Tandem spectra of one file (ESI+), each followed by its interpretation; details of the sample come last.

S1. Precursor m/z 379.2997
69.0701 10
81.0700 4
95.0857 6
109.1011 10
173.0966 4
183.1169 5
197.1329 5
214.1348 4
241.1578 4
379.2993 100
The ion is C27H39O+. Likely class: Steroids and steroid derivatives. (p = 0.93). RT 9.3 min.
Peak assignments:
- 69.0701 C5H9+
- 81.0700 C6H9+
- 95.0857 C7H11+
- 109.1011 C8H13+
- 173.0966 C12H13O+
- 183.1169 C14H15+
- 197.1329 C15H17+
- 214.1348 C15H18O+•
- 241.1578 C17H21O+
- 379.2993 precursor

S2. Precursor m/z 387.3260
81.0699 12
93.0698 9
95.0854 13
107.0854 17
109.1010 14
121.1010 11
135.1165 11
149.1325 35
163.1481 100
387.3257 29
The ion is C26H43O2+. Likely class: Prenol lipids. (p = 0.99). RT 8.9 min.
Peak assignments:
- 81.0699 C6H9+
- 93.0698 C7H9+
- 95.0854 C7H11+
- 107.0854 C8H11+
- 109.1010 C8H13+
- 149.1325 C11H17+
- 163.1481 C12H19+
- 387.3257 precursor

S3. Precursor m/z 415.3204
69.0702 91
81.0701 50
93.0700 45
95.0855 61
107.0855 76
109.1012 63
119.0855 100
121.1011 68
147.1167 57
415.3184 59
The ion is C27H43O3+. (p = 1.00). RT 8.1 min.
Peak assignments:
- 69.0702 C5H9+
- 81.0701 C6H9+
- 93.0700 C7H9+
- 95.0855 C7H11+
- 107.0855 C8H11+
- 109.1012 C8H13+
- 119.0855 C9H11+
- 147.1167 C11H15+
- 415.3184 precursor

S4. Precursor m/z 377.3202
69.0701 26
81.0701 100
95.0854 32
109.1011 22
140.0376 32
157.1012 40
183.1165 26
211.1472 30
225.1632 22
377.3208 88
The ion is C28H41+. (p = 0.98). RT 9.4 min.
Peak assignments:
- 69.0701 C5H9+
- 81.0701 C6H9+
- 95.0854 C7H11+
- 109.1011 C8H13+
- 157.1012 C12H13+
- 183.1165 C14H15+
- 211.1472 C16H19+
- 225.1632 C17H21+
- 377.3208 precursor

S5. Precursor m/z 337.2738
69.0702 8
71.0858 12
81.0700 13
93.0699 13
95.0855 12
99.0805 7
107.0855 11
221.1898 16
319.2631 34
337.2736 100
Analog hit: FA 18:3;O | [M+H]+ | delta +42.0470 | +C3H6. 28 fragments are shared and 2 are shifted. So [M+H]+ of C21H36O3. Likely change: C3H6 more (longer chain). The link is tentative. RT 8.4 min.
Peak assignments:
- 69.0702 C5H9+
- 71.0858 C5H11+
- 81.0700 C6H9+
- 93.0699 C7H9+
- 95.0855 C7H11+
- 99.0805 C6H11O+
- 107.0855 C8H11+
- 221.1898 C15H25O+
- 319.2631 C21H35O2+
- 337.2736 precursor

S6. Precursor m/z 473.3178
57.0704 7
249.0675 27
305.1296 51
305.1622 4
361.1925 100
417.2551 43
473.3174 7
Likely formula C29H45O3P ([M+H]+, ion C29H46O3P+). Likely class: Benzene and substituted derivatives. (p = 0.91). RT 9.1 min.
Chance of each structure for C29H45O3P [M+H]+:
- CC(C)(C)c1ccc(OP(C)(=O)Oc2ccc(C(C)(C)C)cc2C(C)(C)C)c(C(C)(C)C)c1 (0.25)
- bis(2,4-ditert-butylphenyl) methyl phosphite, COP(Oc1ccc(C(C)(C)C)cc1C(C)(C)C)Oc1ccc(C(C)(C)C)cc1C(C)(C)C (0.14)
- Cc1cc(C(C)(C)C)c(OP(O)Oc2ccc(C(C)(C)C)cc2C(C)(C)C)c(C(C)(C)C)c1 (0.11)
- something else (0.50)
Peak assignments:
- 57.0704 C4H9+
- 249.0675 C13H14O3P+
- 305.1296 C17H22O3P+
- 361.1925 C21H30O3P+
- 417.2551 C25H38O3P+
- 473.3174 precursor

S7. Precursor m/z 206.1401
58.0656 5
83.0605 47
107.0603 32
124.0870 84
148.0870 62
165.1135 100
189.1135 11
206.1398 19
The ion is C10H16N5+. (p = 1.00). RT 11.8 min.
Peak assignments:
- 58.0656 C3H8N+
- 83.0605 C4H7N2+
- 107.0603 C6H7N2+
- 124.0870 C6H10N3+
- 148.0870 C8H10N3+
- 165.1135 C8H13N4+
- 189.1135 C10H13N4+
- 206.1398 precursor

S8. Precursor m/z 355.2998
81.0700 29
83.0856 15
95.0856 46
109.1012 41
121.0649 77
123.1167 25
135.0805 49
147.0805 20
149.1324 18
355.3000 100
The ion is C25H39O+. Likely class: Prenol lipids. (p = 0.99). RT 8.7 min.
Peak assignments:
- 81.0700 C6H9+
- 83.0856 C6H11+
- 95.0856 C7H11+
- 109.1012 C8H13+
- 121.0649 C8H9O+
- 123.1167 C9H15+
- 135.0805 C9H11O+
- 147.0805 C10H11O+
- 149.1324 C11H17+
- 355.3000 precursor

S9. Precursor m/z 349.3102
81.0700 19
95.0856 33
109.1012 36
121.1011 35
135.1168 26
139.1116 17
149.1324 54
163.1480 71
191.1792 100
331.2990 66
The ion is C23H41O2+. (p = 0.99). RT 8.2 min.
Peak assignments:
- 81.0700 C6H9+
- 95.0856 C7H11+
- 109.1012 C8H13+
- 139.1116 C9H15O+
- 149.1324 C11H17+
- 163.1480 C12H19+
- 191.1792 C14H23+
- 331.2990 C23H39O+

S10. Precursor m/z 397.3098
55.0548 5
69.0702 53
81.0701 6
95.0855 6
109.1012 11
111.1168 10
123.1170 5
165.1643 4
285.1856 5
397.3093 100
The ion is C27H41O2+. Likely class: Steroids and steroid derivatives. (p = 1.00). RT 8.3 min.
Peak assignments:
- 55.0548 C4H7+
- 69.0702 C5H9+
- 81.0701 C6H9+
- 95.0855 C7H11+
- 109.1012 C8H13+
- 111.1168 C8H15+
- 123.1170 C9H15+
- 165.1643 C12H21+
- 285.1856 C19H25O2+
- 397.3093 precursor

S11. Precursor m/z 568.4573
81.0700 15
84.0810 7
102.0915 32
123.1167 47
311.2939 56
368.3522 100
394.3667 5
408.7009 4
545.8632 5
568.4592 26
Likely formula C33H61NO6 ([M+H]+, ion C33H62NO6+). Likely class: Fatty Acyls. (p = 0.96). RT 8.5 min.
Chance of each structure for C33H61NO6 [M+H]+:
- CCCCCCCCCCCCCCCCCC(=O)OCCN1C(C)(C)CC(OC(=O)CCC(=O)O)CC1(C)C (in silico) (0.22)
- something else (0.78)
Peak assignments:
- 81.0700 C6H9+
- 84.0810 C5H10N+
- 102.0915 C5H12NO+
- 123.1167 C9H15+
- 311.2939 C20H39O2+
- 368.3522 C23H46NO2+
- 394.3667 C25H48NO2+
- 568.4592 precursor

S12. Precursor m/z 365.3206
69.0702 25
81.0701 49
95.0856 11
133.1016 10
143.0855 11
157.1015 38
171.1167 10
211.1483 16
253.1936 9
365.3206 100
Likely formula C27H44O2 ([M+H-2H2O]+, ion C27H41+). Likely class: Steroids and steroid derivatives. (p = 0.78). RT 9.6 min.
Peak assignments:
- 69.0702 C5H9+
- 81.0701 C6H9+
- 95.0856 C7H11+
- 133.1016 C10H13+
- 143.0855 C11H11+
- 157.1015 C12H13+
- 171.1167 C13H15+
- 211.1483 C16H19+
- 365.3206 precursor

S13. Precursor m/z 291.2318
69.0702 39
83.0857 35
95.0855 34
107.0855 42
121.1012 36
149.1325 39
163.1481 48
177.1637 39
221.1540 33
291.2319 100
The ion is C19H31O2+. (p = 1.00). RT 8.3 min.
Peak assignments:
- 69.0702 C5H9+
- 83.0857 C6H11+
- 95.0855 C7H11+
- 107.0855 C8H11+
- 149.1325 C11H17+
- 163.1481 C12H19+
- 177.1637 C13H21+
- 221.1540 C14H21O2+
- 291.2319 precursor

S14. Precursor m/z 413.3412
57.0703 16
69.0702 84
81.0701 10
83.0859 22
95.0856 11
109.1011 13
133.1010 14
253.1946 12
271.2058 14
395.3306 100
The ion is C28H45O2+. (p = 1.00). RT 8.5 min.
Peak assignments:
- 57.0703 C4H9+
- 69.0702 C5H9+
- 81.0701 C6H9+
- 83.0859 C6H11+
- 95.0856 C7H11+
- 109.1011 C8H13+
- 133.1010 C10H13+
- 253.1946 C19H25+
- 271.2058 C19H27O+
- 395.3306 C28H43O+

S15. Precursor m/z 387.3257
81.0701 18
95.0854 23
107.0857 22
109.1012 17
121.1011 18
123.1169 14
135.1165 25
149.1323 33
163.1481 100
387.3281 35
The ion is C26H43O2+. Likely class: Prenol lipids. (p = 0.99). RT 8.2 min.
Peak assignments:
- 81.0701 C6H9+
- 95.0854 C7H11+
- 107.0857 C8H11+
- 109.1012 C8H13+
- 123.1169 C9H15+
- 149.1323 C11H17+
- 163.1481 C12H19+
- 387.3281 precursor

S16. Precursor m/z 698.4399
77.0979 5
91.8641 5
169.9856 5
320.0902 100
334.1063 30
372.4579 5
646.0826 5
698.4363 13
Unknown. RT 11.7 min.

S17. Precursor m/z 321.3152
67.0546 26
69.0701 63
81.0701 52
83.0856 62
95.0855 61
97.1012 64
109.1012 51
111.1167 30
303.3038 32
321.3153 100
The ion is C22H41O+. Likely class: Fatty Acyls. (p = 1.00). RT 9.1 min.
Peak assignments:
- 67.0546 C5H7+
- 69.0701 C5H9+
- 81.0701 C6H9+
- 83.0856 C6H11+
- 95.0855 C7H11+
- 97.1012 C7H13+
- 109.1012 C8H13+
- 111.1167 C8H15+
- 303.3038 C22H39+
- 321.3153 precursor

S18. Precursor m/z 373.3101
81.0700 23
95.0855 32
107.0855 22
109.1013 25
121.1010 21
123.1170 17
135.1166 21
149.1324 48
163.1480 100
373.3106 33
The ion is C25H41O2+. (p = 0.99). RT 8.1 min.
Peak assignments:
- 81.0700 C6H9+
- 95.0855 C7H11+
- 107.0855 C8H11+
- 109.1013 C8H13+
- 123.1170 C9H15+
- 149.1324 C11H17+
- 163.1480 C12H19+
- 373.3106 precursor

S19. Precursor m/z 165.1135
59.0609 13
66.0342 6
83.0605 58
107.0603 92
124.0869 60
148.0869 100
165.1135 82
The ion is C8H13N4+. (p = 1.00). RT 11.8 min.
Peak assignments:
- 59.0609 C2H7N2+
- 66.0342 C4H4N+
- 83.0605 C4H7N2+
- 107.0603 C6H7N2+
- 124.0869 C6H10N3+
- 148.0869 C8H10N3+
- 165.1135 precursor

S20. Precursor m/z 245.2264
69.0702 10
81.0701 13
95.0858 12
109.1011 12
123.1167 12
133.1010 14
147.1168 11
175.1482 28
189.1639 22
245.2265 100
The ion is C18H29+. (p = 1.00). RT 8.7 min.
Peak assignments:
- 69.0702 C5H9+
- 81.0701 C6H9+
- 95.0858 C7H11+
- 109.1011 C8H13+
- 123.1167 C9H15+
- 133.1010 C10H13+
- 147.1168 C11H15+
- 175.1482 C13H19+
- 189.1639 C14H21+
- 245.2265 precursor

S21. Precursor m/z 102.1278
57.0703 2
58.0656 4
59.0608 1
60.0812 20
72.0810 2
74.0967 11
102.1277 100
The ion is C6H16N+. Likely class: Organonitrogen compounds. (p = 1.00). RT 11.8 min.
Peak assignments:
- 57.0703 C4H9+
- 58.0656 C3H8N+
- 60.0812 C3H10N+
- 72.0810 C4H10N+
- 74.0967 C4H12N+
- 102.1277 precursor

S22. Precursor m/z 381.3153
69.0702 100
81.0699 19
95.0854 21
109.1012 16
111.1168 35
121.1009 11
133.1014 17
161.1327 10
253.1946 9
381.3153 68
The ion is C27H41O+. (p = 1.00). RT 8.2 min.
Peak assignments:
- 69.0702 C5H9+
- 81.0699 C6H9+
- 95.0854 C7H11+
- 109.1012 C8H13+
- 111.1168 C8H15+
- 133.1014 C10H13+
- 161.1327 C12H17+
- 253.1946 C19H25+
- 381.3153 precursor

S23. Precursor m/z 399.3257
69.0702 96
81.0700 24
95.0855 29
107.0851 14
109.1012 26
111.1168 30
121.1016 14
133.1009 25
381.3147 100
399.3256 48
The ion is C27H43O2+. Likely class: Steroids and steroid derivatives. (p = 1.00). RT 8.2 min.
Peak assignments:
- 69.0702 C5H9+
- 81.0700 C6H9+
- 95.0855 C7H11+
- 107.0851 C8H11+
- 109.1012 C8H13+
- 111.1168 C8H15+
- 133.1009 C10H13+
- 381.3147 C27H41O+
- 399.3256 precursor

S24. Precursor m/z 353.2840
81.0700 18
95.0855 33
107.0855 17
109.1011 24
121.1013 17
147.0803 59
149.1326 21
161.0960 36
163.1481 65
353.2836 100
The ion is C25H37O+. (p = 0.92). RT 8.5 min.
Peak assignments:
- 81.0700 C6H9+
- 95.0855 C7H11+
- 107.0855 C8H11+
- 109.1011 C8H13+
- 147.0803 C10H11O+
- 149.1326 C11H17+
- 161.0960 C11H13O+
- 163.1481 C12H19+
- 353.2836 precursor

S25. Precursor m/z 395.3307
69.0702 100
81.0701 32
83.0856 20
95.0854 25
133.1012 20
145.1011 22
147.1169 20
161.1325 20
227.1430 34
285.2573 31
Best ion formula, uncertain: C28H43O+. (p = 0.79). RT 8.6 min.
Peak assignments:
- 69.0702 C5H9+
- 81.0701 C6H9+
- 83.0856 C6H11+
- 95.0854 C7H11+
- 133.1012 C10H13+
- 145.1011 C11H13+
- 147.1169 C11H15+
- 161.1325 C12H17+
- 227.1430 C16H19O+
- 285.2573 C21H33+

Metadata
Source given for the study: environmental samples
Instrument: Q Exactive
This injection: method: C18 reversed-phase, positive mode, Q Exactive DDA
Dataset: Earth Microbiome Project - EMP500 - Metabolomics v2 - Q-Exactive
